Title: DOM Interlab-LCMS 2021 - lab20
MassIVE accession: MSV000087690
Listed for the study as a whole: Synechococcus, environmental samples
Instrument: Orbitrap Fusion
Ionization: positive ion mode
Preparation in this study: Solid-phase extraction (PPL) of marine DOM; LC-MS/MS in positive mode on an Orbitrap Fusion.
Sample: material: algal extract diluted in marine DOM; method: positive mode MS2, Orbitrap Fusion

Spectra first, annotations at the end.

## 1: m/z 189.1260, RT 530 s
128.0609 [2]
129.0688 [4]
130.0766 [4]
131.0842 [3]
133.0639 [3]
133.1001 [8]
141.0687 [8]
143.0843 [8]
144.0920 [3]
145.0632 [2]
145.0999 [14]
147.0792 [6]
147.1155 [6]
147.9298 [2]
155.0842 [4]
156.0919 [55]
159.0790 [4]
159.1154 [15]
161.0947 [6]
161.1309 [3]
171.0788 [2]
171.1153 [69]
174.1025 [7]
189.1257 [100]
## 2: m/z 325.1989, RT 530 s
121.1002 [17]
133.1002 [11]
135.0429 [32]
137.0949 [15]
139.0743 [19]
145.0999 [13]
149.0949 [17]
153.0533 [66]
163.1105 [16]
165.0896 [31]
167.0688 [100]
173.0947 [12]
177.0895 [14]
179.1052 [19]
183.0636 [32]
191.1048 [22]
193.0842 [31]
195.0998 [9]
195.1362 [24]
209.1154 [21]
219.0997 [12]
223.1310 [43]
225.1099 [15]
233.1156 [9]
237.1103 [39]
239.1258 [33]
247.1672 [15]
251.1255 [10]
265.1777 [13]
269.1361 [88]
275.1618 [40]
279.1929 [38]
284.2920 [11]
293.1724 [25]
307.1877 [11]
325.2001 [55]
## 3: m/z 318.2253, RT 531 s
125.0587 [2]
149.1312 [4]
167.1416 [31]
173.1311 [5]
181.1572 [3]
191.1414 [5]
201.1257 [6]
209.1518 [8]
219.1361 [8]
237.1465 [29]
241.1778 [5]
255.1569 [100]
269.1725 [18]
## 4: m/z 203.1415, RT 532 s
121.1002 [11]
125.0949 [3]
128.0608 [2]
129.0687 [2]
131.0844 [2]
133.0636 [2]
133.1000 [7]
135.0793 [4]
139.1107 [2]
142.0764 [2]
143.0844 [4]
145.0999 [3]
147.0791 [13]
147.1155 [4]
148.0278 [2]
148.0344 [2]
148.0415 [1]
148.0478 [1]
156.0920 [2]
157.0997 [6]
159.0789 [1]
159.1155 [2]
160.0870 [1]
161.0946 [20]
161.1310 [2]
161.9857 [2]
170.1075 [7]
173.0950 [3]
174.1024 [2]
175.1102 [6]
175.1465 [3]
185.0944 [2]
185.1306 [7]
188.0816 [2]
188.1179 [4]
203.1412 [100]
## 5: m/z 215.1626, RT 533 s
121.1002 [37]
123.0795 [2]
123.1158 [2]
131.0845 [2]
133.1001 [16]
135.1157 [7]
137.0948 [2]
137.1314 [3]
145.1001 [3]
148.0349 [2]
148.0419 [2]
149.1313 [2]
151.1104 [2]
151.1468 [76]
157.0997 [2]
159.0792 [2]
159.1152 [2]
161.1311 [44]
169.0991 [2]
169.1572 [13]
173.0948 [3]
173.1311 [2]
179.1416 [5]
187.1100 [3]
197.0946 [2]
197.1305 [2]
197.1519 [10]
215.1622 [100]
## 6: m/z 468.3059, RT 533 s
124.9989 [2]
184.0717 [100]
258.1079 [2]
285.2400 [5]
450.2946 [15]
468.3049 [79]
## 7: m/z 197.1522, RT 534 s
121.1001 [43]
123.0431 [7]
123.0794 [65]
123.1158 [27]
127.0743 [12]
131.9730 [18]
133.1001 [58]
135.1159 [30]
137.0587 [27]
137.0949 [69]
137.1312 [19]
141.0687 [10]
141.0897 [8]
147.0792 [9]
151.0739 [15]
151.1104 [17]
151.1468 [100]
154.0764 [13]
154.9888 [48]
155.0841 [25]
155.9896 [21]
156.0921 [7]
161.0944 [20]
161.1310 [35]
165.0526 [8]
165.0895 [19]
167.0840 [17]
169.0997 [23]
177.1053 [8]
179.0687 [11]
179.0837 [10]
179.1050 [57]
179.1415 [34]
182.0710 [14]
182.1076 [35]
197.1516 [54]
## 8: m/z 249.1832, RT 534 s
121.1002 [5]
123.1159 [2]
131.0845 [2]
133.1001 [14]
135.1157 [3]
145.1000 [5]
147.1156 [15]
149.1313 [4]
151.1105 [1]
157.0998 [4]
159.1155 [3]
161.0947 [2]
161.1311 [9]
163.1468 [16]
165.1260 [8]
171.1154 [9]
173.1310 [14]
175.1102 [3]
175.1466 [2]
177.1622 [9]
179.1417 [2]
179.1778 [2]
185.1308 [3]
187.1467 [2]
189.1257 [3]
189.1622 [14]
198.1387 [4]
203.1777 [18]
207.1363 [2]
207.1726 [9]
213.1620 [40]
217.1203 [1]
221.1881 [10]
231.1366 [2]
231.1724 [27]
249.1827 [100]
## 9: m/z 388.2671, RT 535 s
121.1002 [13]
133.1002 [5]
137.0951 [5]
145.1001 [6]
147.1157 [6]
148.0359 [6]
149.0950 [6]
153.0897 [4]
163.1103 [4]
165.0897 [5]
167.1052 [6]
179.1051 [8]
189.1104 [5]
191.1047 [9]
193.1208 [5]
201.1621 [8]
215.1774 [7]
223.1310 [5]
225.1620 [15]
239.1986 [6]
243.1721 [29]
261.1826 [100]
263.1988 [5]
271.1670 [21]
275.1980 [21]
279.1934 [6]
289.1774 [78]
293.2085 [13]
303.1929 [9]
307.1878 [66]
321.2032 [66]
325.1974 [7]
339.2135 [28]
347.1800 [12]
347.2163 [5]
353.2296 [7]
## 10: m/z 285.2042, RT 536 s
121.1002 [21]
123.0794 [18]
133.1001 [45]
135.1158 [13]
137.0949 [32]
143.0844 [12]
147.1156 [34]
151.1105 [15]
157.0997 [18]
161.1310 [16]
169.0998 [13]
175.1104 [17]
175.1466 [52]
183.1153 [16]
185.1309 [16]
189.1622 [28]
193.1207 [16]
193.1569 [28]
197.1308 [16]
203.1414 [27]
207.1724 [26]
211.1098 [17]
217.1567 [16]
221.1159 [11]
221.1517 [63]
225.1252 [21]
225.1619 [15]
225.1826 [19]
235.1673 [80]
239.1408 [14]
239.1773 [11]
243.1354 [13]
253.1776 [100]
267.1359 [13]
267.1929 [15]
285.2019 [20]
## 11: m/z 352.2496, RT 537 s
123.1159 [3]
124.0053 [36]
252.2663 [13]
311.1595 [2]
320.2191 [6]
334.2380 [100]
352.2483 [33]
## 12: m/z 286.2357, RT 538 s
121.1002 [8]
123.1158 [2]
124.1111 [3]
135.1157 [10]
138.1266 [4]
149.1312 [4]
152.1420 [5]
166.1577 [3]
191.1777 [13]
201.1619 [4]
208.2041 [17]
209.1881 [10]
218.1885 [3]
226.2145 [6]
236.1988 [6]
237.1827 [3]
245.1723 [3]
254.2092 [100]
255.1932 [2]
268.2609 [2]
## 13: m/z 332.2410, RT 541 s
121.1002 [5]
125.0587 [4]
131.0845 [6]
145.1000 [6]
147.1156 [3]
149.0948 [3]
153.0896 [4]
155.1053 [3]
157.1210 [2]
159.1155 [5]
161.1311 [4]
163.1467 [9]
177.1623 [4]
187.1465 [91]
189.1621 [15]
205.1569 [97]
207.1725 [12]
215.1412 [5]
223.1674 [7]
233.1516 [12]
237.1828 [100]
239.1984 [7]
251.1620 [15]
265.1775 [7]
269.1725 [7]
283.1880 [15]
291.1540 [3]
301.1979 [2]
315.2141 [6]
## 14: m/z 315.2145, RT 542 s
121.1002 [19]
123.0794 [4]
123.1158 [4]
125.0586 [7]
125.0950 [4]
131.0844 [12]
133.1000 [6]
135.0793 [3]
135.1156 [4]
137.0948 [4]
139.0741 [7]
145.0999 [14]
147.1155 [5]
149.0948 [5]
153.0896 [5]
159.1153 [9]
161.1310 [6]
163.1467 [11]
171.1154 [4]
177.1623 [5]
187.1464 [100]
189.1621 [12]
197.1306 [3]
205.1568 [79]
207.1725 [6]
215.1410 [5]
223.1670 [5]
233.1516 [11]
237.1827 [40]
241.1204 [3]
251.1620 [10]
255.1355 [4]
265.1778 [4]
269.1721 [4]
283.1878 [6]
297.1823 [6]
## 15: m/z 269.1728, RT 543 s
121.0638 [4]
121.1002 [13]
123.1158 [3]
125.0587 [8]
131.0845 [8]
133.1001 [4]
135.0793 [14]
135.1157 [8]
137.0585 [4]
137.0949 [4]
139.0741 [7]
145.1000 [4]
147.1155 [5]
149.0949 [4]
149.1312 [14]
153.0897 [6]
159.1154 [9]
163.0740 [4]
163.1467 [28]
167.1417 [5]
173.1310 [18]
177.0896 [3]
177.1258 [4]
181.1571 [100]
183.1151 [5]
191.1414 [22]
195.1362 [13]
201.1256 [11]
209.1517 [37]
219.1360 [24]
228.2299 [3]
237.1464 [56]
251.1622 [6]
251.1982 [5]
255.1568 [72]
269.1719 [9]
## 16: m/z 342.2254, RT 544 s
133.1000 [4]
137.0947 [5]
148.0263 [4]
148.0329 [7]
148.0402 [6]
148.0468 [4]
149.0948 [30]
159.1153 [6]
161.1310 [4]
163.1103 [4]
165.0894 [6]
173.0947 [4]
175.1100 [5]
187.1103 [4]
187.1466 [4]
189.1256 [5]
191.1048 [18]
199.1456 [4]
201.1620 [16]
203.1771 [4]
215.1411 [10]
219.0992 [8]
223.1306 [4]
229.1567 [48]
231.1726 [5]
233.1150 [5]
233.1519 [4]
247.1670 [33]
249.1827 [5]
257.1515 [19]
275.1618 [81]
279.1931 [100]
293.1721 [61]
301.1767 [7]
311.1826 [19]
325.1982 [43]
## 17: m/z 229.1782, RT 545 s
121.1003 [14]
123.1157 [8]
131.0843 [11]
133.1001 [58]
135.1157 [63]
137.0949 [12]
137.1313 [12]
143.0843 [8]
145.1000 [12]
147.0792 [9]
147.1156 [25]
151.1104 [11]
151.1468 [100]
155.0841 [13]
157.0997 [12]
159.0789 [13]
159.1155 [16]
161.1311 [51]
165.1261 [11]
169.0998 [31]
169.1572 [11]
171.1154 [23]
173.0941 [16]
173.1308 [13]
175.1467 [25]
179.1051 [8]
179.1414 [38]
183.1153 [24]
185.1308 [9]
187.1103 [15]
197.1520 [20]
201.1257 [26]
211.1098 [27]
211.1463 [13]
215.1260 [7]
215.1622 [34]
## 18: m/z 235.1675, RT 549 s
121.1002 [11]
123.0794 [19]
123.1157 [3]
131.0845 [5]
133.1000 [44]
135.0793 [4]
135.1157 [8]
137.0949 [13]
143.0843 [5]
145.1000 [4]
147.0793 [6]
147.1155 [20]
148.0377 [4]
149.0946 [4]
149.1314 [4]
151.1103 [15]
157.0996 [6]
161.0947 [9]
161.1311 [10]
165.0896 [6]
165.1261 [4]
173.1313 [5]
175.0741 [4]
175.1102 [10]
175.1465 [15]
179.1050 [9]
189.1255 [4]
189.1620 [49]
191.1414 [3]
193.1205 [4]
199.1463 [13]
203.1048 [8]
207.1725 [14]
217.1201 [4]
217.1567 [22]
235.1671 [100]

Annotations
1 (189.1260): The ion is C13H17O+.
Fragment ions: m/z 129.0688 C10H9+ (loss of C3H8O); m/z 131.0842 C10H11+ (loss of C3H6O); m/z 133.0639 C9H9O+ (loss of C4H8); m/z 133.1001 C10H13+ (loss of C3H4O); m/z 141.0687 C11H9+ (loss of C2H8O); m/z 143.0843 C11H11+ (loss of C2H6O); m/z 145.0999 C11H13+ (loss of C2H4O); m/z 147.0792 C10H11O+ (loss of C3H6); m/z 147.1155 C11H15+ (loss of C2H2O); m/z 155.0842 C12H11+ (loss of CH6O); m/z 156.0919 C12H12+•; m/z 159.0790 C11H11O+ (loss of C2H6); m/z 159.1154 C12H15+ (loss of CH2O); m/z 161.0947 C11H13O+ (loss of C2H4); m/z 161.1309 C12H17+ (loss of CO); m/z 171.1153 C13H15+ (loss of H2O); m/z 174.1025 C12H14O+•; m/z 189.1257 precursor
2 (325.1989): The ion is C18H29O5+.
Fragment ions: m/z 121.1002 C9H13+; m/z 133.1002 C10H13+ (loss of C8H16O5); m/z 135.0429 C8H7O2+ (loss of C10H22O3); m/z 137.0949 C9H13O+ (loss of C9H16O4); m/z 139.0743 C8H11O2+ (loss of C10H18O3); m/z 145.0999 C11H13+ (loss of C7H16O5); m/z 149.0949 C10H13O+ (loss of C8H16O4); m/z 153.0533 C8H9O3+ (loss of C10H20O2); m/z 163.1105 C11H15O+ (loss of C7H14O4); m/z 165.0896 C10H13O2+ (loss of C8H16O3); m/z 167.0688 C9H11O3+ (loss of C9H18O2); m/z 173.0947 C12H13O+ (loss of C6H16O4); m/z 177.0895 C11H13O2+ (loss of C7H16O3); m/z 179.1052 C11H15O2+ (loss of C7H14O3); m/z 183.0636 C9H11O4+ (loss of C9H18O); m/z 191.1048 C12H15O2+ (loss of C6H14O3); m/z 193.0842 C11H13O3+ (loss of C7H16O2); m/z 195.0998 C11H15O3+ (loss of C7H14O2); m/z 195.1362 C12H19O2+ (loss of C6H10O3); m/z 209.1154 C12H17O3+ (loss of C6H12O2); m/z 223.1310 C13H19O3+ (loss of C5H10O2); m/z 225.1099 C12H17O4+ (loss of C6H12O); m/z 237.1103 C13H17O4+ (loss of C5H12O); m/z 239.1258 C13H19O4+ (loss of C5H10O); m/z 247.1672 C16H23O2+ (loss of C2H6O3); m/z 251.1255 C14H19O4+ (loss of C4H10O); m/z 265.1777 C16H25O3+ (loss of C2H4O2); m/z 269.1361 C14H21O5+ (loss of C4H8); m/z 275.1618 C17H23O3+ (loss of CH6O2); m/z 279.1929 C17H27O3+ (loss of CH2O2); m/z 293.1724 C17H25O4+ (loss of CH4O); m/z 307.1877 C18H27O4+ (loss of H2O); m/z 325.2001 precursor
3 (318.2253): C16H32NO5+; most likely C16H28O5 as [M+NH4]+. No structure assigned.
Structure candidates for C16H28O5 [M+NH4]+, most likely first: dimethyl 3-oxotetradecanedioate, COC(=O)CCCCCCCCCCC(=O)CC(=O)OC: 0.33; other: 0.67
Fragment ions: m/z 167.1416 C11H19O+ (loss of C5H13NO4); m/z 173.1311 C13H17+ (loss of C3H15NO5); m/z 191.1414 C13H19O+ (loss of C3H13NO4); m/z 201.1257 C14H17O+ (loss of C2H15NO4); m/z 209.1518 C13H21O2+ (loss of C3H11NO3); m/z 219.1361 C14H19O2+ (loss of C2H13NO3); m/z 237.1465 C14H21O3+ (loss of C2H11NO2); m/z 241.1778 C14H25O3+ (loss of C2H7NO2); m/z 255.1569 C14H23O4+ (loss of C2H9NO); m/z 269.1725 C15H25O4+ (loss of CH7NO)
4 (203.1415): The ion is C14H19O+.
Fragment ions: m/z 121.1002 C9H13+ (loss of C5H6O); m/z 125.0949 C8H13O+ (loss of C6H6); m/z 129.0687 C10H9+ (loss of C4H10O); m/z 131.0844 C10H11+ (loss of C4H8O); m/z 133.0636 C9H9O+ (loss of C5H10); m/z 133.1000 C10H13+ (loss of C4H6O); m/z 135.0793 C9H11O+ (loss of C5H8); m/z 139.1107 C9H15O+ (loss of C5H4); m/z 142.0764 C11H10+•; m/z 143.0844 C11H11+ (loss of C3H8O); m/z 145.0999 C11H13+ (loss of C3H6O); m/z 147.0791 C10H11O+ (loss of C4H8); m/z 147.1155 C11H15+ (loss of C3H4O); m/z 157.0997 C12H13+ (loss of C2H6O); m/z 159.0789 C11H11O+ (loss of C3H8); m/z 159.1155 C12H15+ (loss of C2H4O); m/z 161.0946 C11H13O+ (loss of C3H6); m/z 161.1310 C12H17+ (loss of C2H2O); m/z 170.1075 C13H14+•; m/z 173.0950 C12H13O+ (loss of C2H6); m/z 174.1024 C12H14O+•; m/z 175.1102 C12H15O+ (loss of C2H4); m/z 175.1465 C13H19+ (loss of CO); m/z 185.1306 C14H17+ (loss of H2O); m/z 188.1179 C13H16O+•; m/z 203.1412 precursor
5 (215.1626): The ion is C12H23O3+.
Fragment ions: m/z 121.1002 C9H13+ (loss of C3H10O3); m/z 133.1001 C10H13+ (loss of C2H10O3); m/z 135.1157 C10H15+ (loss of C2H8O3); m/z 137.1314 C10H17+ (loss of C2H6O3); m/z 151.1468 C11H19+ (loss of CH2O2 + H2O); m/z 161.1311 C12H17+ (loss of 3 H2O); m/z 169.1572 C11H21O+ (loss of CH2O2); m/z 179.1416 C12H19O+ (loss of 2 H2O); m/z 197.1519 C12H21O2+ (loss of H2O); m/z 215.1622 precursor
6 (468.3059): C22H46NO7P, seen as [M+H]+: LPC 14:0.
Fragment ions: m/z 124.9989 C2H6O4P+; m/z 184.0717 C5H15NO4P+; m/z 258.1079 C8H21NO6P+; m/z 285.2400 C17H33O3+ (loss of C5H14NO4P); m/z 450.2946 C22H45NO6P+ (loss of H2O); m/z 468.3049 precursor
7 (197.1522): The ion is C12H21O2+.
Fragment ions: m/z 121.1001 C9H13+ (loss of C3H8O2); m/z 123.0794 C8H11O+ (loss of C4H10O); m/z 123.1158 C9H15+ (loss of C3H6O2); m/z 127.0743 C7H11O2+ (loss of C5H10); m/z 133.1001 C10H13+ (loss of C2H8O2); m/z 135.1159 C10H15+ (loss of C2H6O2); m/z 137.0949 C9H13O+ (loss of C3H8O); m/z 137.1312 C10H17+ (loss of C2H4O2); m/z 141.0897 C8H13O2+ (loss of C4H8); m/z 151.1104 C10H15O+ (loss of C2H6O); m/z 151.1468 C11H19+ (loss of CH2O2); m/z 161.1310 C12H17+ (loss of 2 H2O); m/z 179.1415 C12H19O+ (loss of H2O); m/z 197.1516 precursor
8 (249.1832): The ion is C16H25O2+.
Fragment ions: m/z 121.1002 C9H13+ (loss of C7H12O2); m/z 123.1159 C9H15+ (loss of C7H10O2); m/z 131.0845 C10H11+ (loss of C6H14O2); m/z 133.1001 C10H13+ (loss of C6H12O2); m/z 135.1157 C10H15+ (loss of C6H10O2); m/z 145.1000 C11H13+ (loss of C5H12O2); m/z 147.1156 C11H15+ (loss of C5H10O2); m/z 149.1313 C11H17+ (loss of C5H8O2); m/z 159.1155 C12H15+ (loss of C4H10O2); m/z 161.0947 C11H13O+ (loss of C5H12O); m/z 161.1311 C12H17+ (loss of C4H8O2); m/z 163.1468 C12H19+ (loss of C4H6O2); m/z 165.1260 C11H17O+ (loss of C5H8O); m/z 171.1154 C13H15+ (loss of C3H10O2); m/z 173.1310 C13H17+ (loss of C3H8O2); m/z 175.1102 C12H15O+ (loss of C4H10O); m/z 175.1466 C13H19+ (loss of C3H6O2); m/z 177.1622 C13H21+ (loss of C3H4O2); m/z 179.1417 C12H19O+ (loss of C4H6O); m/z 179.1778 C13H23+ (loss of C3H2O2); m/z 185.1308 C14H17+ (loss of C2H8O2); m/z 187.1467 C14H19+ (loss of C2H6O2); m/z 189.1257 C13H17O+ (loss of C3H8O); m/z 189.1622 C14H21+ (loss of C2H4O2); m/z 203.1777 C15H23+ (loss of CH2O2); m/z 207.1363 C13H19O2+ (loss of C3H6); m/z 207.1726 C14H23O+ (loss of C2H2O); m/z 213.1620 C16H21+ (loss of 2 H2O); m/z 221.1881 C15H25O+ (loss of CO); m/z 231.1724 C16H23O+ (loss of H2O); m/z 249.1827 precursor
9 (388.2671): C20H38NO6+; most likely C20H34O6 as [M+NH4]+. No structure assigned.
Fragment ions: m/z 121.1002 C9H13+; m/z 133.1002 C10H13+; m/z 137.0951 C9H13O+; m/z 145.1001 C11H13+; m/z 147.1157 C11H15+; m/z 149.0950 C10H13O+; m/z 153.0897 C9H13O2+; m/z 163.1103 C11H15O+; m/z 165.0897 C10H13O2+; m/z 167.1052 C10H15O2+; m/z 179.1051 C11H15O2+; m/z 189.1104 C9H17O4+ (loss of C11H21NO2); m/z 191.1047 C12H15O2+ (loss of C8H23NO4); m/z 193.1208 C12H17O2+ (loss of C8H21NO4); m/z 201.1621 C15H21+ (loss of C5H17NO6); m/z 225.1620 C17H21+ (loss of C3H17NO6); m/z 239.1986 C15H27O2+ (loss of C5H11NO4); m/z 243.1721 C17H23O+ (loss of C3H15NO5); m/z 261.1826 C17H25O2+ (loss of C3H13NO4); m/z 263.1988 C17H27O2+ (loss of C3H11NO4); m/z 271.1670 C18H23O2+ (loss of C2H15NO4); m/z 275.1980 C18H27O2+ (loss of C2H11NO4); m/z 279.1934 C17H27O3+ (loss of C3H11NO3); m/z 289.1774 C18H25O3+ (loss of C2H13NO3); m/z 293.2085 C18H29O3+ (loss of C2H9NO3); m/z 303.1929 C19H27O3+ (loss of CH11NO3); m/z 307.1878 C18H27O4+ (loss of C2H11NO2); m/z 321.2032 C19H29O4+ (loss of CH9NO2); m/z 325.1974 C18H29O5+ (loss of C2H9NO); m/z 339.2135 C19H31O5+ (loss of CH7NO); m/z 353.2296 C20H33O5+ (loss of H2O + NH3)
10 (285.2042): C16H29O4+; most likely C16H28O4 as [M+H]+. No structure assigned.
Fragment ions: m/z 121.1002 C9H13+ (loss of C7H16O4); m/z 123.0794 C8H11O+ (loss of C8H18O3); m/z 133.1001 C10H13+ (loss of C6H16O4); m/z 135.1158 C10H15+ (loss of C6H14O4); m/z 137.0949 C9H13O+ (loss of C7H16O3); m/z 143.0844 C11H11+ (loss of C5H18O4); m/z 147.1156 C11H15+ (loss of C5H14O4); m/z 151.1105 C10H15O+ (loss of C6H14O3); m/z 169.0998 C13H13+ (loss of C3H16O4); m/z 175.1466 C13H19+ (loss of C3H10O4); m/z 183.1153 C14H15+ (loss of C2H14O4); m/z 185.1309 C14H17+ (loss of C2H12O4); m/z 189.1622 C14H21+ (loss of C2H8O4); m/z 193.1569 C13H21O+ (loss of C3H8O3); m/z 197.1308 C15H17+ (loss of CH12O4); m/z 203.1414 C14H19O+ (loss of C2H10O3); m/z 207.1724 C14H23O+ (loss of C2H6O3); m/z 217.1567 C15H21O+ (loss of CH8O3); m/z 221.1517 C14H21O2+ (loss of C2H8O2); m/z 225.1826 C14H25O2+ (loss of C2H4O2); m/z 235.1673 C15H23O2+ (loss of CH6O2); m/z 253.1776 C15H25O3+ (loss of CH4O); m/z 267.1929 C16H27O3+ (loss of H2O); m/z 285.2019 precursor
11 (352.2496): C17H38NO4S+; most likely C17H37NO4S as [M+H]+. No structure assigned.
Structure candidates for C17H37NO4S [M+H]+, most likely first: Capnine, CC(C)CCCCCCCCCCCC(O)C(N)CS(=O)(=O)O: 0.22; CCCCCCCCCCCCCCC(O)C(N)CS(=O)(=O)O (in silico): 0.07; other: 0.71
Fragment ions: m/z 124.0053 C2H6NO3S+; m/z 252.2663 C17H34N+ (loss of H4O4S); m/z 334.2380 C17H36NO3S+ (loss of H2O); m/z 352.2483 precursor
12 (286.2357): C16H32NO3+; most likely C16H31NO3 as [M+H]+. No structure assigned.
Fragment ions: m/z 121.1002 C9H13+ (loss of C7H19NO3); m/z 135.1157 C10H15+ (loss of C6H17NO3); m/z 149.1312 C11H17+ (loss of C5H15NO3); m/z 152.1420 C10H18N+ (loss of C6H14O3); m/z 191.1777 C14H23+ (loss of C2H9NO3); m/z 208.2041 C14H26N+ (loss of C2H6O3); m/z 209.1881 C14H25O+ (loss of C2H7NO2); m/z 226.2145 C14H28NO+ (loss of C2H4O2); m/z 236.1988 C15H26NO+ (loss of CH6O2); m/z 254.2092 C15H28NO2+ (loss of CH4O)
13 (332.2410): The ion is C17H34NO5+.
Fragment ions: m/z 121.1002 C9H13+; m/z 125.0587 C7H9O2+; m/z 131.0845 C10H11+; m/z 145.1000 C11H13+ (loss of C6H21NO5); m/z 159.1155 C12H15+ (loss of C5H19NO5); m/z 161.1311 C12H17+ (loss of C5H17NO5); m/z 163.1467 C12H19+ (loss of C5H15NO5); m/z 187.1465 C14H19+ (loss of C3H15NO5); m/z 189.1621 C14H21+ (loss of C3H13NO5); m/z 205.1569 C14H21O+ (loss of C3H13NO4); m/z 207.1725 C14H23O+ (loss of C3H11NO4); m/z 215.1412 C15H19O+ (loss of C2H15NO4); m/z 223.1674 C14H23O2+ (loss of C3H11NO3); m/z 233.1516 C15H21O2+ (loss of C2H13NO3); m/z 237.1828 C15H25O2+ (loss of C2H9NO3); m/z 239.1984 C15H27O2+ (loss of C2H7NO3); m/z 251.1620 C15H23O3+ (loss of C2H11NO2); m/z 265.1775 C16H25O3+ (loss of CH9NO2); m/z 269.1725 C15H25O4+ (loss of C2H9NO); m/z 283.1880 C16H27O4+ (loss of CH7NO); m/z 315.2141 C17H31O5+ (loss of NH3)
14 (315.2145): C17H31O5+; most likely C17H30O5 as [M+H]+. No structure assigned.
Fragment ions: m/z 121.1002 C9H13+ (loss of C8H18O5); m/z 123.0794 C8H11O+ (loss of C9H20O4); m/z 125.0586 C7H9O2+ (loss of C10H22O3); m/z 131.0844 C10H11+ (loss of C7H20O5); m/z 133.1000 C10H13+ (loss of C7H18O5); m/z 135.1156 C10H15+ (loss of C7H16O5); m/z 139.0741 C8H11O2+ (loss of C9H20O3); m/z 145.0999 C11H13+ (loss of C6H18O5); m/z 147.1155 C11H15+ (loss of C6H16O5); m/z 149.0948 C10H13O+ (loss of C7H18O4); m/z 153.0896 C9H13O2+ (loss of C8H18O3); m/z 159.1153 C12H15+ (loss of C5H16O5); m/z 161.1310 C12H17+ (loss of C5H14O5); m/z 163.1467 C12H19+ (loss of C5H12O5); m/z 171.1154 C13H15+ (loss of C4H16O5); m/z 177.1623 C13H21+ (loss of C4H10O5); m/z 187.1464 C14H19+ (loss of C3H12O5); m/z 189.1621 C14H21+ (loss of C3H10O5); m/z 205.1568 C14H21O+ (loss of C3H10O4); m/z 207.1725 C14H23O+ (loss of C3H8O4); m/z 215.1410 C15H19O+ (loss of C2H12O4); m/z 223.1670 C14H23O2+ (loss of C3H8O3); m/z 233.1516 C15H21O2+ (loss of C2H10O3); m/z 237.1827 C15H25O2+ (loss of C2H6O3); m/z 251.1620 C15H23O3+ (loss of C2H8O2); m/z 265.1778 C16H25O3+ (loss of CH6O2); m/z 269.1721 C15H25O4+ (loss of C2H6O); m/z 283.1878 C16H27O4+ (loss of CH4O)
15 (269.1728): The ion is C15H25O4+. May be an in-source fragment.
Fragment ions: m/z 121.0638 C8H9O+ (loss of C7H16O3); m/z 121.1002 C9H13+ (loss of C6H12O4); m/z 125.0587 C7H9O2+ (loss of C8H16O2); m/z 131.0845 C10H11+ (loss of C5H14O4); m/z 135.0793 C9H11O+ (loss of C6H14O3); m/z 135.1157 C10H15+ (loss of C5H10O4); m/z 137.0949 C9H13O+ (loss of C6H12O3); m/z 139.0741 C8H11O2+ (loss of C7H14O2); m/z 145.1000 C11H13+ (loss of C4H12O4); m/z 147.1155 C11H15+ (loss of C4H10O4); m/z 149.1312 C11H17+ (loss of C4H8O4); m/z 153.0897 C9H13O2+ (loss of C6H12O2); m/z 159.1154 C12H15+ (loss of C3H10O4); m/z 163.1467 C12H19+ (loss of C3H6O4); m/z 167.1417 C11H19O+ (loss of C4H6O3); m/z 173.1310 C13H17+ (loss of C2H8O4); m/z 181.1571 C12H21O+ (loss of C3H4O3); m/z 183.1151 C14H15+ (loss of CH10O4); m/z 191.1414 C13H19O+ (loss of C2H6O3); m/z 195.1362 C12H19O2+ (loss of C3H6O2); m/z 201.1256 C14H17O+ (loss of CH8O3); m/z 209.1517 C13H21O2+ (loss of C2H4O2); m/z 219.1360 C14H19O2+ (loss of CH6O2); m/z 237.1464 C14H21O3+ (loss of CH4O); m/z 251.1622 C15H23O3+ (loss of H2O); m/z 255.1568 C14H23O4+ (loss of CH2); m/z 269.1719 precursor
16 (342.2254): C18H32NO5+; most likely C18H28O5 as [M+NH4]+. No structure assigned.
Fragment ions: m/z 133.1000 C10H13+; m/z 137.0947 C9H13O+; m/z 149.0948 C10H13O+ (loss of C8H19NO4); m/z 159.1153 C12H15+ (loss of C6H17NO5); m/z 161.1310 C12H17+ (loss of C6H15NO5); m/z 165.0894 C10H13O2+ (loss of C8H19NO3); m/z 175.1100 C12H15O+ (loss of C6H17NO4); m/z 187.1103 C13H15O+ (loss of C5H17NO4); m/z 187.1466 C14H19+ (loss of C4H13NO5); m/z 201.1620 C15H21+ (loss of C3H11NO5); m/z 203.1771 C15H23+ (loss of C3H9NO5); m/z 215.1411 C15H19O+ (loss of C3H13NO4); m/z 229.1567 C16H21O+ (loss of C2H11NO4); m/z 231.1726 C16H23O+ (loss of C2H9NO4); m/z 233.1519 C15H21O2+ (loss of C3H11NO3); m/z 247.1670 C16H23O2+ (loss of C2H9NO3); m/z 249.1827 C16H25O2+ (loss of C2H7NO3); m/z 257.1515 C17H21O2+ (loss of CH11NO3); m/z 275.1618 C17H23O3+ (loss of CH9NO2); m/z 279.1931 C17H27O3+ (loss of CH5NO2); m/z 293.1721 C17H25O4+ (loss of CH7NO); m/z 311.1826 C17H27O5+ (loss of CH5N); m/z 325.1982 C18H29O5+ (loss of NH3)
17 (229.1782): C13H25O3+; most likely C13H24O3 as [M+H]+. No structure assigned.
Fragment ions: m/z 121.1003 C9H13+ (loss of C4H12O3); m/z 123.1157 C9H15+ (loss of C4H10O3); m/z 131.0843 C10H11+ (loss of C3H14O3); m/z 133.1001 C10H13+ (loss of C3H12O3); m/z 135.1157 C10H15+ (loss of C3H10O3); m/z 137.1313 C10H17+ (loss of C3H8O3); m/z 145.1000 C11H13+ (loss of C2H12O3); m/z 147.1156 C11H15+ (loss of C2H10O3); m/z 151.1104 C10H15O+ (loss of C3H10O2); m/z 151.1468 C11H19+ (loss of C2H6O3); m/z 159.1155 C12H15+ (loss of CH10O3); m/z 161.1311 C12H17+ (loss of CH8O3); m/z 165.1261 C11H17O+ (loss of C2H8O2); m/z 169.1572 C11H21O+ (loss of C2H4O2); m/z 175.1467 C13H19+ (loss of 3 H2O); m/z 179.1414 C12H19O+ (loss of CH6O2); m/z 197.1520 C12H21O2+ (loss of CH4O); m/z 215.1622 C12H23O3+ (loss of CH2)
18 (235.1675): The ion is C15H23O2+.
Fragment ions: m/z 121.1002 C9H13+ (loss of C6H10O2); m/z 123.0794 C8H11O+ (loss of C7H12O); m/z 123.1157 C9H15+ (loss of C6H8O2); m/z 131.0845 C10H11+ (loss of C5H12O2); m/z 133.1000 C10H13+ (loss of C5H10O2); m/z 135.0793 C9H11O+ (loss of C6H12O); m/z 135.1157 C10H15+ (loss of C5H8O2); m/z 137.0949 C9H13O+ (loss of C6H10O); m/z 145.1000 C11H13+ (loss of C4H10O2); m/z 147.0793 C10H11O+ (loss of C5H12O); m/z 147.1155 C11H15+ (loss of C4H8O2); m/z 149.0946 C10H13O+ (loss of C5H10O); m/z 149.1314 C11H17+ (loss of C4H6O2); m/z 151.1103 C10H15O+ (loss of C5H8O); m/z 157.0996 C12H13+ (loss of C3H10O2); m/z 161.0947 C11H13O+ (loss of C4H10O); m/z 161.1311 C12H17+ (loss of C3H6O2); m/z 165.0896 C10H13O2+ (loss of C5H10); m/z 165.1261 C11H17O+ (loss of C4H6O); m/z 173.1313 C13H17+ (loss of C2H6O2); m/z 175.1102 C12H15O+ (loss of C3H8O); m/z 175.1465 C13H19+ (loss of C2H4O2); m/z 179.1050 C11H15O2+ (loss of C4H8); m/z 189.1255 C13H17O+ (loss of C2H6O); m/z 189.1620 C14H21+ (loss of CH2O2); m/z 191.1414 C13H19O+ (loss of C2H4O); m/z 193.1205 C12H17O2+ (loss of C3H6); m/z 199.1463 C15H19+ (loss of 2 H2O); m/z 207.1725 C14H23O+ (loss of CO); m/z 217.1567 C15H21O+ (loss of H2O); m/z 235.1671 precursor
